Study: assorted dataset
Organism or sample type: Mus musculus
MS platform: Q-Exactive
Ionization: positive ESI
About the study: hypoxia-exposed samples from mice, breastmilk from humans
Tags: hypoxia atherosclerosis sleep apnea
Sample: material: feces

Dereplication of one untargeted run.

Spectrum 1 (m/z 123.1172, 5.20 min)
Strong (over 40%): 81.070 [C6H9+ (loss of C3H6)]. Medium (10 to 40%): 67.055 [C5H7+ (loss of C4H8)], 79.018, 88.023, 123.117 [C9H15+ (precursor)]. Weak (up to 10%): 56.965, 82.074, 83.061, 95.086 [C7H11+ (loss of C2H4)], 107.061.
Result: Composition C9H15+; not identified further. Confidence 1.00.

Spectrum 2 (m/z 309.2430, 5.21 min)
Strong (over 40%): 67.055 [C5H7+], 71.086 [C5H11+], 81.070 [C6H9+], 93.070 [C7H9+], 95.086 [C7H11+], 99.081 [C6H11O+], 107.086 [C8H11+], 109.102 [C8H13+], 125.097 [C8H13O+ (loss of C11H20O2)], 277.217 [C18H29O2+ (loss of CH4O)].
Result: Composition C19H33O3+; not identified further. Confidence 1.00.

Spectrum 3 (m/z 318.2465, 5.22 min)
Strong (over 40%): 70.066 [C4H8N+], 101.042 [C5H9S+], 118.069 [C5H12NS+], 136.080 [C5H14NOS+ (loss of C12H22O)], 270.243 [C16H32NO2+ (loss of CH4S)], 300.236 [C17H34NOS+ (loss of H2O)]. Medium (10 to 40%): 81.070 [C6H9+], 90.037 [C3H8NS+], 95.086 [C7H11+], 175.149.
Result: C17H36NO2S+; most likely C17H35NO2S as [M+H]+. No structure assigned. Confidence 0.77.
Structure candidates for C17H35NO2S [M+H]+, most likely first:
- N-(1-hydroxy-4-methylsulfanylbutan-2-yl)dodecanamide, CCCCCCCCCCCC(=O)NC(CO)CCSC (23%)
- not listed (77%)

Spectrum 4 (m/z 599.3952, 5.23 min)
Strong (over 40%): 127.040 [C6H7O3+]. Medium (10 to 40%): 95.086 [C7H11+], 107.086 [C8H11+], 119.086 [C9H11+], 147.117 [C11H15+], 161.133 [C12H17+], 173.133 [C13H17+], 175.149 [C13H19+], 203.144 [C14H19O+], 203.180 [C15H23+].
Result: C36H55O7+; most likely C36H54O7 as [M+H]+. No structure assigned. Confidence 0.73.

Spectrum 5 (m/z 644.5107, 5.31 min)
Strong (over 40%): 67.055 [C5H7+], 81.070 [C6H9+], 93.070 [C7H9+], 95.086 [C7H11+], 107.086 [C8H11+], 109.102 [C8H13+], 121.102 [C9H13+], 135.117 [C10H15+], 277.217 [C18H29O2+], 295.227 [C18H31O3+].
Result: C36H70NO8+; most likely C36H66O8 as [M+NH4]+. No structure assigned. Likely class: Fatty Acyls. Confidence 0.94.

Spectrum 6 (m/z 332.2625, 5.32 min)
Strong (over 40%): 70.066 [C4H8N+], 101.042 [C5H9S+], 118.069 [C5H12NS+], 119.086 [C9H11+], 136.080 [C5H14NOS+ (loss of C13H24O)], 284.259 [C17H34NO2+ (loss of CH4S)], 314.252 [C18H36NOS+ (loss of H2O)]. Medium (10 to 40%): 57.070 [C4H9+], 90.037 [C3H8NS+], 95.086 [C7H11+].
Result: C18H38NO2S+; most likely C18H37NO2S as [M+H]+. No structure assigned. Confidence 0.98.

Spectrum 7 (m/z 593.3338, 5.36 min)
Strong (over 40%): 180.102 [C10H14NO2+], 301.155 [C17H21N2O3+]. Medium (10 to 40%): 302.159. Weak (up to 10%): 167.095, 181.106, 273.160, 303.160, 305.187, 467.239.
Result: Composition C33H45N4O6+; not identified further. Likely class: Tetrapyrroles and derivatives. Confidence 1.00.

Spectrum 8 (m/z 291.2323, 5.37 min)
Strong (over 40%): 79.055 [C6H7+], 81.070 [C6H9+], 93.070 [C7H9+ (loss of C12H22O2)], 95.086 [C7H11+ (loss of C12H20O2)], 107.086 [C8H11+ (loss of C11H20O2)], 121.102 [C9H13+ (loss of C10H18O2)], 135.117 [C10H15+ (loss of C9H16O2)], 149.133 [C11H17+ (loss of C8H14O2)], 291.232 [C19H31O2+ (precursor)]. Medium (10 to 40%): 67.055 [C5H7+].
Result: Composition C19H31O2+; not identified further. Confidence 1.00.

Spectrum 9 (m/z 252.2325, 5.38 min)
Strong (over 40%): 81.070 [C6H9+ (loss of C10H21NO)], 83.086 [C6H11+ (loss of C10H19NO)], 95.086 [C7H11+ (loss of C9H19NO)], 97.101 [C7H13+ (loss of C9H17NO)], 109.102 [C8H13+ (loss of C8H17NO)], 111.117 [C8H15+ (loss of C8H15NO)], 123.117 [C9H15+ (loss of C7H15NO)], 137.133 [C10H17+ (loss of C6H13NO)], 193.196 [C14H25+ (loss of C2H5NO)], 211.206 [C14H27O+ (loss of C2H3N)].
Result: Composition C16H30NO+; not identified further. Confidence 0.97.

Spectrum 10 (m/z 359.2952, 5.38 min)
Strong (over 40%): 67.055 [C5H7+], 69.070 [C5H9+], 81.070 [C6H9+], 91.054 [C7H7+], 95.086 [C7H11+], 109.102 [C8H13+], 119.086 [C9H11+], 121.102 [C9H13+], 135.117 [C10H15+], 319.225.
Result: Composition C24H39O2+; not identified further. Confidence 1.00.

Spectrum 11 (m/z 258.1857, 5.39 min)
Strong (over 40%): 258.186 [C17H24NO+ (precursor)]. Medium (10 to 40%): 215.131 [C14H17NO+•]. Weak (up to 10%): 83.086 [C6H11+ (loss of C11H13NO)], 188.108 [C12H14NO+ (loss of C5H10)], 202.124 [C13H16NO+ (loss of C4H8)], 216.139 [C14H18NO+ (loss of C3H6)], 228.139 [C15H18NO+ (loss of C2H6)], 230.154 [C15H20NO+ (loss of C2H4)], 242.154 [C16H20NO+ (loss of CH4)], 243.161.
Result: Composition C17H24NO+; not identified further. Confidence 0.99.

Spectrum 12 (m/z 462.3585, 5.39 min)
Strong (over 40%): 151.076 [C9H11O2+]. Medium (10 to 40%): 109.102 [C8H13+], 152.079, 191.107 [C12H15O2+], 205.123 [C13H17O2+]. Weak (up to 10%): 81.070 [C6H9+], 95.086 [C7H11+], 135.117 [C10H15+], 165.091 [C10H13O2+], 177.092 [C11H13O2+].
Result: C28H48NO4+; most likely C28H44O4 as [M+NH4]+. No structure assigned. Confidence 0.99.
